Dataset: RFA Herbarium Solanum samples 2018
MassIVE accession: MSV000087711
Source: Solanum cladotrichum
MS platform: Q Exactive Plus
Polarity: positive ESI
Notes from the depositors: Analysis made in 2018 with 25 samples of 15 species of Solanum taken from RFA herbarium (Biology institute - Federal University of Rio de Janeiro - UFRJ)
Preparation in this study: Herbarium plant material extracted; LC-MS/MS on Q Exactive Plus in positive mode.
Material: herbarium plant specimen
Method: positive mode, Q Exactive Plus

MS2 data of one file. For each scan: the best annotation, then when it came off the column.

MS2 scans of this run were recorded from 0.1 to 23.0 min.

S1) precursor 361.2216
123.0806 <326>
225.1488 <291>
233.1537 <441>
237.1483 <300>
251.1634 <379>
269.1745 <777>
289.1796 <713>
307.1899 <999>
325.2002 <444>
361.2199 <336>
Likely formula C18H32O7 ([M+H]+, ion C18H33O7+). (p = 0.87). Observed at 479 s.
Assigned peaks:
- 123.0806: C8H11O+
- 225.1488: C13H21O3+
- 233.1537: C15H21O2+
- 251.1634: C15H23O3+
- 269.1745: C15H25O4+
- 289.1796: C18H25O3+
- 307.1899: C18H27O4+
- 325.2002: C18H29O5+
- 361.2199: C18H33O7+ (precursor)

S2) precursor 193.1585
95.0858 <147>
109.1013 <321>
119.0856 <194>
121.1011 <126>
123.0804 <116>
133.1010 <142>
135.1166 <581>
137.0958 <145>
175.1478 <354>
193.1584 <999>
Ion formula C13H21O+; adduct and structure open. (p = 1.00). Observed at 462 s.
Assigned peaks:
- 95.0858: C7H11+
- 109.1013: C8H13+
- 119.0856: C9H11+
- 121.1011: C9H13+
- 123.0804: C8H11O+
- 133.1010: C10H13+
- 135.1166: C10H15+
- 137.0958: C9H13O+
- 175.1478: C13H19+
- 193.1584: C13H21O+ (precursor)

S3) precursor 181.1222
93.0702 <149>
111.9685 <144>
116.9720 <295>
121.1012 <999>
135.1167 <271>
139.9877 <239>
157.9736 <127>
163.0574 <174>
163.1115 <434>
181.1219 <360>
Ion formula C11H17O2+; adduct and structure open. (p = 1.00). Observed at 476 s.
Assigned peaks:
- 93.0702: C7H9+
- 121.1012: C9H13+
- 135.1167: C10H15+
- 163.1115: C11H15O+
- 181.1219: C11H17O2+ (precursor)

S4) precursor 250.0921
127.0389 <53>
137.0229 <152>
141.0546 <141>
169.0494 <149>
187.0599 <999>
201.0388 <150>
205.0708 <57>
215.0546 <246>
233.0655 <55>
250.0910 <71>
Likely formula C9H12O7 ([M+NH4]+, ion C9H16NO7+). (p = 0.97). Observed at 101 s.
Assigned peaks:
- 127.0389: C6H7O3+
- 137.0229: C7H5O3+
- 141.0546: C7H9O3+
- 169.0494: C8H9O4+
- 187.0599: C8H11O5+
- 201.0388: C8H9O6+
- 205.0708: C8H13O6+
- 215.0546: C9H11O6+
- 233.0655: C9H13O7+
- 250.0910: C9H16NO7+ (precursor)

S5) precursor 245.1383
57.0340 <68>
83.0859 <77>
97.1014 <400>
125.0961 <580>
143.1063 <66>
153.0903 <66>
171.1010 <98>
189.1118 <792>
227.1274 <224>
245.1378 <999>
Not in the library, but it fragments like Diethyl 2-methyl-3-oxosuccinate (CCOC(=O)C(=O)C(C)C(=O)OCC) offset by +42.0470 = +C3H6. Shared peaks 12, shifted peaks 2. That gives C12H20O5 ([M+H]+). Treat the relationship as a lead only. Observed at 446 s.
Assigned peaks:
- 57.0340: C3H5O+
- 83.0859: C6H11+
- 97.1014: C7H13+
- 125.0961: C8H13O+
- 153.0903: C9H13O2+
- 171.1010: C9H15O3+
- 189.1118: C9H17O4+
- 245.1378: C12H21O5+ (precursor)

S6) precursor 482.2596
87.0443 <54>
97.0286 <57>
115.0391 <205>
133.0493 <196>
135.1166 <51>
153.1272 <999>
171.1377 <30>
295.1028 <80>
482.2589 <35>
Likely formula C21H36O11 ([M+NH4]+, ion C21H40NO11+). (p = 0.96). Observed at 437 s.
Assigned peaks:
- 87.0443: C4H7O2+
- 97.0286: C5H5O2+
- 115.0391: C5H7O3+
- 133.0493: C5H9O4+
- 135.1166: C10H15+
- 153.1272: C10H17O+
- 295.1028: C11H19O9+
- 482.2589: C21H40NO11+ (precursor)
Candidates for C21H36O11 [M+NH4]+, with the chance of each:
- 13% C=CC1(C)CCC(C(C)(C)OC2OC(COC3OCC(O)(CO)C3O)C(O)C(O)C2O)O1
- 4% CC1(C)C2CCC(O)(COC3OC(COC4OCC(O)(CO)C4O)C(O)C(O)C3O)C1C2
- 4% CC1(C)OC2(C)CCC1CC2OC1OC(COC2OCC(O)(CO)C2O)C(O)C(O)C1O
- 4% Linalool oxide D 3-[apiosyl-(1->6)-glucoside], C=CC1(C)CCC(OC2OC(COC3OCC(O)(CO)C3O)C(O)C(O)C2O)C(C)(C)O1
- 75% something else

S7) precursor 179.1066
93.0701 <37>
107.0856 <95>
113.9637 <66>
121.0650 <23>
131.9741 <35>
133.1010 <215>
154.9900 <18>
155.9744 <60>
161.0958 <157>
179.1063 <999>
Ion formula C11H15O2+; adduct and structure open. (p = 1.00). Observed at 440 s.
Assigned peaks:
- 93.0701: C7H9+
- 107.0856: C8H11+
- 121.0650: C8H9O+
- 133.1010: C10H13+
- 161.0958: C11H13O+
- 179.1063: C11H15O2+ (precursor)

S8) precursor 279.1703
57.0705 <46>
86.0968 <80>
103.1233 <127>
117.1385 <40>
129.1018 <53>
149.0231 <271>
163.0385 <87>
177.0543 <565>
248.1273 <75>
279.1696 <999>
Likely formula C15H22N2O3 ([M+H]+, ion C15H23N2O3+). (p = 0.91). Observed at 61 s.
Assigned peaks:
- 57.0705: C4H9+
- 86.0968: C5H12N+
- 103.1233: C5H15N2+
- 117.1385: C6H17N2+
- 129.1018: C6H13N2O+
- 149.0231: C8H5O3+
- 163.0385: C9H7O3+
- 177.0543: C10H9O3+
- 248.1273: C14H18NO3+
- 279.1696: C15H23N2O3+ (precursor)
Candidates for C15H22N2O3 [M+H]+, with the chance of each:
- 20% Feruloylcadaverine, COc1cc(C=CC(=O)NCCCCCN)ccc1O
- 10% CNCCCCNC(=O)C=Cc1ccc(O)c(OC)c1 (in silico)
- 70% something else

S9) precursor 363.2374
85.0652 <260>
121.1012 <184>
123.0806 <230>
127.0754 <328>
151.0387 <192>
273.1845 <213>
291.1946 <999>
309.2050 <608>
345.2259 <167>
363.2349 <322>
Best ion formula, uncertain: C18H35O7+. (p = 0.80). Observed at 431 s.
Assigned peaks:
- 85.0652: C5H9O+
- 121.1012: C9H13+
- 123.0806: C8H11O+
- 127.0754: C7H11O2+
- 151.0387: C8H7O3+
- 273.1845: C18H25O2+
- 291.1946: C18H27O3+
- 309.2050: C18H29O4+
- 345.2259: C18H33O6+
- 363.2349: C18H35O7+ (precursor)

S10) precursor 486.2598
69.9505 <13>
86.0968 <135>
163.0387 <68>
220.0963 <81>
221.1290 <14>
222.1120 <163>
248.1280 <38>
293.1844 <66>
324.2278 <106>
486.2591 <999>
Likely formula C26H35N3O6 ([M+H]+, ion C26H36N3O6+). (p = 0.95). Observed at 359 s.
Assigned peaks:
- 86.0968: C5H12N+
- 163.0387: C9H7O3+
- 220.0963: C12H14NO3+
- 221.1290: C12H17N2O2+
- 222.1120: C12H16NO3+
- 248.1280: C14H18NO3+
- 324.2278: C17H30N3O3+
- 486.2591: C26H36N3O6+ (precursor)
Candidates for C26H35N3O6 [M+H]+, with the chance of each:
- 10% CNCCCCN(CCCNC(=O)CCc1ccc(O)c(O)c1)C(=O)C=Cc1ccc(O)c(O)c1 (in silico)
- 5% O=C(C=Cc1ccc(O)c(O)c1)NCCCNCCCCCNC(=O)CCc1ccc(O)c(O)c1 (in silico)
- 4% CN(CCCCNCCCNC(=O)CCc1ccc(O)c(O)c1)C(=O)C=Cc1ccc(O)c(O)c1 (in silico)
- 81% something else

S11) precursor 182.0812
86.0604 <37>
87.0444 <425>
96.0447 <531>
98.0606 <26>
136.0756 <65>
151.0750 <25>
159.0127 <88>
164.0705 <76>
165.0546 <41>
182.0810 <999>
Ion formula C9H12NO3+; adduct and structure open. (p = 1.00). Observed at 60 s.
Assigned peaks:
- 86.0604: C4H8NO+
- 87.0444: C4H7O2+
- 96.0447: C5H6NO+
- 98.0606: C5H8NO+
- 136.0756: C8H10NO+
- 164.0705: C9H10NO2+
- 165.0546: C9H9O3+
- 182.0810: C9H12NO3+ (precursor)
Candidates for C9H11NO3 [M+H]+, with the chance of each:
- 6% 4-(4-oxo-1-pyridinyl)butanoic acid, O=C(O)CCCn1ccc(=O)cc1
- 4% 4-(2-oxo-1-pyridinyl)butanoic acid, O=C(O)CCCn1ccccc1=O
- 4% O=C([O-])CCC[n+]1cccc(O)c1 (in silico)
- 86% something else

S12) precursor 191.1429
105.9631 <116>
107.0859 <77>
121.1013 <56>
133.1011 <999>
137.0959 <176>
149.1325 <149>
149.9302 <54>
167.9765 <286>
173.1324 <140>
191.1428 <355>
Ion formula C13H19O+; adduct and structure open. (p = 1.00). Observed at 442 s.
Assigned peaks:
- 107.0859: C8H11+
- 121.1013: C9H13+
- 133.1011: C10H13+
- 137.0959: C9H13O+
- 149.1325: C11H17+
- 173.1324: C13H17+
- 191.1428: C13H19O+ (precursor)

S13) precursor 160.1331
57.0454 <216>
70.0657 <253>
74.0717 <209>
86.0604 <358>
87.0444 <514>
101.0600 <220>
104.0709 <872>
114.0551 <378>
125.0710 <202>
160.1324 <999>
Ion formula C8H18NO2+; adduct and structure open. (p = 0.99). Observed at 59 s.
Assigned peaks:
- 70.0657: C4H8N+
- 86.0604: C4H8NO+
- 87.0444: C4H7O2+
- 101.0600: C5H9O2+
- 104.0709: C4H10NO2+
- 160.1324: C8H18NO2+ (precursor)

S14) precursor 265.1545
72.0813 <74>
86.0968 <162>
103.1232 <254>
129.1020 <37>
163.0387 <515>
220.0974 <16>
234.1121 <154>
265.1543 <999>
Likely formula C14H20N2O3 ([M+H]+, ion C14H21N2O3+). (p = 0.96). Observed at 95 s.
Assigned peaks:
- 72.0813: C4H10N+
- 86.0968: C5H12N+
- 103.1232: C5H15N2+
- 129.1020: C6H13N2O+
- 163.0387: C9H7O3+
- 234.1121: C13H16NO3+
- 265.1543: C14H21N2O3+ (precursor)
Candidates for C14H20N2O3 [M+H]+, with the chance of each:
- 11% CNCCCCNC(=O)C=Cc1ccc(O)c(O)c1 (in silico)
- 9% N-(5-aminopentyl)-3-(3,4-dihydroxyphenyl)prop-2-enamide, NCCCCCNC(=O)C=Cc1ccc(O)c(O)c1 (in silico)
- 80% something else

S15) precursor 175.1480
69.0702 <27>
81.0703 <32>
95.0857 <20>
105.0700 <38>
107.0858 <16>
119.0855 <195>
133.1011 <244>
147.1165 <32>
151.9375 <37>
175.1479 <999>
Ion formula C13H19+; adduct and structure open. (p = 1.00). Observed at 464 s.
Assigned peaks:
- 69.0702: C5H9+
- 81.0703: C6H9+
- 95.0857: C7H11+
- 105.0700: C8H9+
- 107.0858: C8H11+
- 119.0855: C9H11+
- 133.1011: C10H13+
- 147.1165: C11H15+
- 175.1479: C13H19+ (precursor)

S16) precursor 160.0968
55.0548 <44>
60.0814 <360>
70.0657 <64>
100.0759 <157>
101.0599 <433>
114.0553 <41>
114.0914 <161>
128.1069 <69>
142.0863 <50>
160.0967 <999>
Likely formula C7H13NO3 ([M+H]+, ion C7H14NO3+). (p = 0.92). Observed at 56 s.
Assigned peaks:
- 55.0548: C4H7+
- 60.0814: C3H10N+
- 70.0657: C4H8N+
- 100.0759: C5H10NO+
- 101.0599: C5H9O2+
- 114.0553: C5H8NO2+
- 114.0914: C6H12NO+
- 142.0863: C7H12NO2+
- 160.0967: C7H14NO3+ (precursor)

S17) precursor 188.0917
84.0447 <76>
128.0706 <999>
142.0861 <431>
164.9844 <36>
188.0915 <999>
Likely formula C8H13NO4 ([M+H]+, ion C8H14NO4+). Class: Carboxylic acids and derivatives. (p = 0.98). Observed at 58 s.
Assigned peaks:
- 84.0447: C4H6NO+
- 128.0706: C6H10NO2+
- 142.0861: C7H12NO2+
- 188.0915: C8H14NO4+ (precursor)
Candidates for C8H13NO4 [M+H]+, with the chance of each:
- 50% 1-(2-carboxyethyl)pyrrolidine-2-carboxylic acid, O=C(O)CCN1CCCC1C(=O)O
- 50% something else

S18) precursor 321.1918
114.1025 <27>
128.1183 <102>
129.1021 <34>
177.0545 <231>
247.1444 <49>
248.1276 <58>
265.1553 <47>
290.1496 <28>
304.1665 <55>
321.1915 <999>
Likely formula C16H24N4O3 ([M+H]+, ion C16H25N4O3+). (p = 0.92). Observed at 321 s.
Assigned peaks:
- 114.1025: C5H12N3+
- 128.1183: C6H14N3+
- 129.1021: C6H13N2O+
- 177.0545: C10H9O3+
- 247.1444: C14H19N2O2+
- 248.1276: C14H18NO3+
- 265.1553: C14H21N2O3+
- 290.1496: C15H20N3O3+
- 321.1915: C16H25N4O3+ (precursor)
Candidates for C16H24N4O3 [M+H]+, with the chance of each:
- 20% CN=C(N)NCCCCNC(=O)C=Cc1ccc(O)c(OC)c1 (in silico)
- 80% something else

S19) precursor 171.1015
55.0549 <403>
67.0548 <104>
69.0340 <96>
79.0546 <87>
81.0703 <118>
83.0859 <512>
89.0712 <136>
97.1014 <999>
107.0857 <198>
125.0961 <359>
Ion formula C9H15O3+; adduct and structure open. Class: Lactones. (p = 1.00). Observed at 470 s.
Assigned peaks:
- 55.0549: C4H7+
- 67.0548: C5H7+
- 69.0340: C4H5O+
- 79.0546: C6H7+
- 81.0703: C6H9+
- 83.0859: C6H11+
- 97.1014: C7H13+
- 107.0857: C8H11+
- 125.0961: C8H13O+

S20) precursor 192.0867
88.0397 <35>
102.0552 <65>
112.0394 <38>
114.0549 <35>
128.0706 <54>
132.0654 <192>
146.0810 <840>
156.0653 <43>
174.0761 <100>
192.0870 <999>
Likely formula C7H13NO5 ([M+H]+, ion C7H14NO5+). (p = 0.95). Observed at 55 s.
Assigned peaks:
- 88.0397: C3H6NO2+
- 102.0552: C4H8NO2+
- 112.0394: C5H6NO2+
- 114.0549: C5H8NO2+
- 128.0706: C6H10NO2+
- 132.0654: C5H10NO3+
- 146.0810: C6H12NO3+
- 156.0653: C7H10NO3+
- 174.0761: C7H12NO4+
- 192.0870: C7H14NO5+ (precursor)
Candidates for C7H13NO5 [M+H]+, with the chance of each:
- 19% 2-(3-hydroxypropylamino)butanedioic acid, O=C(O)CC(NCCCO)C(=O)O
- 8% CC(CO)NC(CC(=O)O)C(=O)O
- 73% something else

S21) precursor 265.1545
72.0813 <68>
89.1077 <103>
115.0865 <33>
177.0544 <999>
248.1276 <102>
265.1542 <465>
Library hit: Feruloylputrescine; C14H20N2O3; [M+H]+; COc1cc(C=CC(=O)NCCCCN)ccc1O. Observed at 157 s.
Assigned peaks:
- 72.0813: C4H10N+ (*CCCCN)
- 89.1077: C4H13N2+ (*NCCCCN)
- 115.0865: C5H11N2O+ (*C(=O)NCCCCN)
- 177.0544: C10H9O3+ feruloyl acylium
- 248.1276: C14H18NO3+
- 265.1542: C14H21N2O3+ (precursor)

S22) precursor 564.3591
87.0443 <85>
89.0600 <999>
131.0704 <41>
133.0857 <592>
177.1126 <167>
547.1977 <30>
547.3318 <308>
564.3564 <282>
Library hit: dodecaethylene glycol; C24H50O13; [M+NH4]+; OCCOCCOCCOCCOCCOCCOCCOCCOCCOCCOCCOCCO. Observed at 405 s.
Assigned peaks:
- 87.0443: C4H7O2+
- 89.0600: C4H9O2+ (*CCOCCO)
- 131.0704: C6H11O3+
- 133.0857: C6H13O3+ (*CCOCCOCCO)
- 177.1126: C8H17O4+ (*CCOCCOCCOCCO)
- 547.3318: C24H51O13+
- 564.3564: C24H54NO13+ (precursor)

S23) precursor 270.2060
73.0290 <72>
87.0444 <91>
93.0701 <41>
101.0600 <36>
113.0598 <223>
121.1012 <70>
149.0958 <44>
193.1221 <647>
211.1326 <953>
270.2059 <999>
Likely formula C15H28NO3 ([M]+, ion C15H28NO3+). (p = 0.85). Observed at 374 s.
Assigned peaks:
- 73.0290: C3H5O2+
- 87.0444: C4H7O2+
- 93.0701: C7H9+
- 113.0598: C6H9O2+
- 121.1012: C9H13+
- 193.1221: C12H17O2+
- 211.1326: C12H19O3+
- 270.2059: C15H28NO3+ (precursor)

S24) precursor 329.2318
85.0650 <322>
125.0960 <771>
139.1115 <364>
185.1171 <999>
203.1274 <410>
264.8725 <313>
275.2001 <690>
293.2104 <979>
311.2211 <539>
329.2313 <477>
Ion formula C18H33O5+; adduct and structure open. (p = 0.94). Observed at 483 s.
Assigned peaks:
- 85.0650: C5H9O+
- 125.0960: C8H13O+
- 139.1115: C9H15O+
- 185.1171: C10H17O3+
- 203.1274: C10H19O4+
- 275.2001: C18H27O2+
- 293.2104: C18H29O3+
- 311.2211: C18H31O4+
- 329.2313: C18H33O5+ (precursor)

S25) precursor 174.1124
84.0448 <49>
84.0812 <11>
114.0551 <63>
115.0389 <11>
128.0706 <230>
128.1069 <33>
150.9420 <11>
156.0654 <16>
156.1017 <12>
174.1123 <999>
Likely formula C8H15NO3 ([M+H]+, ion C8H16NO3+). (p = 0.95). Observed at 55 s.
Assigned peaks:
- 84.0448: C4H6NO+
- 84.0812: C5H10N+
- 114.0551: C5H8NO2+
- 115.0389: C5H7O3+
- 128.0706: C6H10NO2+
- 128.1069: C7H14NO+
- 156.1017: C8H14NO2+
- 174.1123: C8H16NO3+ (precursor)
Candidates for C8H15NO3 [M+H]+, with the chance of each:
- 35% 1-(3-hydroxypropyl)pyrrolidine-2-carboxylic acid, O=C(O)C1CCCN1CCCO
- 4% 1-(1-hydroxypropan-2-yl)pyrrolidine-2-carboxylic acid, CC(CO)N1CCCC1C(=O)O
- 61% something else

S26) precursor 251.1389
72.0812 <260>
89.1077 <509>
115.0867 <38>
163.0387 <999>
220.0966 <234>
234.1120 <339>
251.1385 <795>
C13H18N2O3, seen as [M+H]+; assigned to Caffeoyl putrescin, NCCCCNC(=O)C=Cc1ccc(O)c(O)c1. (p = 0.98). Observed at 89 s.
Assigned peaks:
- 72.0812: C4H10N+ (*CCCCN)
- 89.1077: C4H13N2+ (*NCCCCN)
- 163.0387: C9H7O3+ caffeoyl acylium
- 220.0966: C12H14NO3+
- 234.1120: C13H16NO3+
- 251.1385: C13H19N2O3+ (precursor)
Candidates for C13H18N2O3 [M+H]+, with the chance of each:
- 98% Caffeoyl putrescin, NCCCCNC(=O)C=Cc1ccc(O)c(O)c1
- 2% something else

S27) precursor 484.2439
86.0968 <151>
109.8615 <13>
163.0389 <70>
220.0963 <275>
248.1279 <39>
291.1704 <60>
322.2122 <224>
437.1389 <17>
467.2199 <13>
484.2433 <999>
Likely formula C26H33N3O6 ([M+H]+, ion C26H34N3O6+). (p = 0.98). Observed at 373 s.
Assigned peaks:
- 86.0968: C5H12N+
- 163.0389: C9H7O3+
- 220.0963: C12H14NO3+
- 248.1279: C14H18NO3+
- 291.1704: C16H23N2O3+
- 322.2122: C17H28N3O3+
- 484.2433: C26H34N3O6+ (precursor)
Candidates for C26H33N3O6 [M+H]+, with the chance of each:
- 18% O=C(C=Cc1ccc(O)c(O)c1)NCCCCCNCCCNC(=O)C=Cc1ccc(O)c(O)c1 (in silico)
- 12% Caffeoyl,feruloyl-spermidine, COc1cc(C=CC(=O)NCCCCNCCCNC(=O)C=Cc2ccc(O)c(O)c2)ccc1O
- 70% something else

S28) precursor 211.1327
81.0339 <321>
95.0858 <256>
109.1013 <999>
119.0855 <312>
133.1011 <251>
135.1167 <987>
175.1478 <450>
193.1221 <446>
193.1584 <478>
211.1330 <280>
Ion formula C12H19O3+; adduct and structure open. (p = 1.00). Observed at 465 s.
Assigned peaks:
- 81.0339: C5H5O+
- 95.0858: C7H11+
- 109.1013: C8H13+
- 119.0855: C9H11+
- 133.1011: C10H13+
- 135.1167: C10H15+
- 193.1221: C12H17O2+
- 211.1330: C12H19O3+ (precursor)

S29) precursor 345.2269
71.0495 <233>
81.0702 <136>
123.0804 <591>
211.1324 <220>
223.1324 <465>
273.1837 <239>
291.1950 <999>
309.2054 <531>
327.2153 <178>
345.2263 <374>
Likely formula C18H32O6 ([M+H]+, ion C18H33O6+). (p = 0.81). Observed at 479 s.
Assigned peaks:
- 71.0495: C4H7O+
- 81.0702: C6H9+
- 123.0804: C8H11O+
- 211.1324: C12H19O3+
- 273.1837: C18H25O2+
- 291.1950: C18H27O3+
- 309.2054: C18H29O4+
- 345.2263: C18H33O6+ (precursor)
Candidates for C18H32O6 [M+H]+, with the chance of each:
- 6% delta14-9-PhytoF, CCC(O)C=CC(O)C1CC(O)C(CCCCCCCC(=O)O)O1
- 6% delta14-10-PhytoF, CCC(O)C=CC1OC(C(O)CCCCCCCC(=O)O)CC1O
- 88% something else

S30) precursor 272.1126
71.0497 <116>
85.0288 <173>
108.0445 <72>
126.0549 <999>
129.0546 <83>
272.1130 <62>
Ion formula C12H18NO6+; adduct and structure open. (p = 1.00). Observed at 77 s.
Assigned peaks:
- 71.0497: C4H7O+
- 85.0288: C4H5O2+
- 108.0445: C6H6NO+
- 126.0549: C6H8NO2+
- 129.0546: C6H9O3+
- 272.1130: C12H18NO6+ (precursor)

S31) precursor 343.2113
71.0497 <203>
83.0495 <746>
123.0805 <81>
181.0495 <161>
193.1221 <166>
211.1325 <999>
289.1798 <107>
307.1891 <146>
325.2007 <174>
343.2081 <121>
Ion formula C18H31O6+; adduct and structure open. (p = 1.00). Observed at 424 s.
Assigned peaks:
- 71.0497: C4H7O+
- 83.0495: C5H7O+
- 123.0805: C8H11O+
- 181.0495: C9H9O4+
- 193.1221: C12H17O2+
- 211.1325: C12H19O3+
- 289.1798: C18H25O3+
- 325.2007: C18H29O5+
- 343.2081: C18H31O6+ (precursor)

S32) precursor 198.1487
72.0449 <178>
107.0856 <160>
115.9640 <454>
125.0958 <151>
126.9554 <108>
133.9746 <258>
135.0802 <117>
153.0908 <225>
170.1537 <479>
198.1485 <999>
Ion formula C11H20NO2+; adduct and structure open. (p = 0.93). Observed at 485 s.
Assigned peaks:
- 72.0449: C3H6NO+
- 107.0856: C8H11+
- 125.0958: C8H13O+
- 135.0802: C9H11O+
- 153.0908: C9H13O2+
- 170.1537: C10H20NO+
- 198.1485: C11H20NO2+ (precursor)
